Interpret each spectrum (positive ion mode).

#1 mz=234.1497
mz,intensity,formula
234.1494,100,C14H20NO2+ precursor
86.0974,10,C5H12N+ loss of C9H8O2
111.0449,5,C6H7O2+ loss of C8H13N
83.0501,4,C5H7O+ loss of C9H13NO
202.1081,3,
99.0448,3,C5H7O2+ loss of C9H13N
217.0988,3,
101.0606,3,C5H9O2+ loss of C9H11N
85.0293,3,C4H5O2+ loss of C10H15N
217.1348,3,
74.0611,3,C3H8NO+ loss of C11H12O
142.0869,3,C7H12NO2+ loss of C7H8
216.1409,3,
184.0978,3,
Annotation: Ion formula C14H20NO2+; adduct and structure open. It comes off at 153 s.

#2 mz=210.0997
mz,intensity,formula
210.0988,100,C8H12N5O2+ precursor
195.0758,17,C7H9N5O2+•
152.0711,10,
94.0660,9,C6H8N+ loss of C2H4N4O2
146.0605,7,C7H6N4+•
136.0762,6,
192.0659,5,C8H8N4O2+•
192.1018,5,
126.0668,4,C5H8N3O+ loss of C3H4N2O
150.0553,4,
192.1386,3,
174.0558,3,
70.0662,3,C4H8N+ loss of C4H4N4O2
154.0617,3,C6H8N3O2+ loss of C2H4N2
Annotation: C8H12N5O2+; most likely C8H11N5O2 as [M+H]+. No structure assigned. It comes off at 155 s.

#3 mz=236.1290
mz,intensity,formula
236.1286,100,C13H18NO3+ precursor
120.0814,17,C8H10N+ loss of C5H8O3
219.1138,11,
146.0605,9,C9H8NO+ loss of C4H10O2
164.0711,9,C9H10NO2+ loss of C4H8O
218.1184,6,C13H16NO2+ loss of H2O
126.0557,5,C6H8NO2+ loss of C7H10O
115.0761,4,C6H11O2+ loss of C7H7NO
138.0553,4,C7H8NO2+ loss of C6H10O
218.0804,3,
176.1070,3,C11H14NO+ loss of C2H4O2
191.1189,3,
190.1226,3,C12H16NO+ loss of CH2O2
190.0871,2,C11H12NO2+ loss of C2H6O
Annotation: C13H18NO3+; most likely C13H17NO3 as [M+H]+. No structure assigned. It comes off at 154 s.

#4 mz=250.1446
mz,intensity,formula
250.1450,100,C14H20NO3+ precursor
146.0605,47,C9H8NO+ loss of C5H12O2
233.0932,22,
161.1079,18,
88.0402,16,C3H6NO2+ loss of C11H14O
189.1029,14,
233.1289,7,
123.0809,6,
207.1133,6,
232.1349,6,C14H18NO2+ loss of H2O
158.0818,5,C7H12NO3+ loss of C7H8
101.0606,5,C5H9O2+ loss of C9H11NO
187.1231,5,
232.0971,5,
Annotation: Ion formula C14H20NO3+; adduct and structure open. It comes off at 161 s.

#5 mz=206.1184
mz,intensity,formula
206.1181,100,C12H16NO2+ precursor
113.0605,7,C6H9O2+ loss of C6H7N
74.0611,3,C3H8NO+ loss of C9H8O
85.0657,2,C5H9O+ loss of C7H7NO
162.0920,2,C10H12NO+ loss of C2H4O
189.1036,2,
88.0767,2,C4H10NO+ loss of C8H6O
120.0813,2,C8H10N+ loss of C4H6O2
149.0245,2,
188.1066,2,C12H14NO+ loss of H2O
111.0449,2,C6H7O2+ loss of C6H9N
160.1126,1,C11H14N+ loss of CH2O2
175.0624,1,
85.0294,1,C4H5O2+ loss of C8H11N
Annotation: Ion formula C12H16NO2+; adduct and structure open. It comes off at 154 s.

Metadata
Listed for the study as a whole: Synechococcus, environmental samples
Mass spectrometer: Q Exactive
Method: Pos mode, MS2
Project: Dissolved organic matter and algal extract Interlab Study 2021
Keywords: Marine water, Phytoplankton
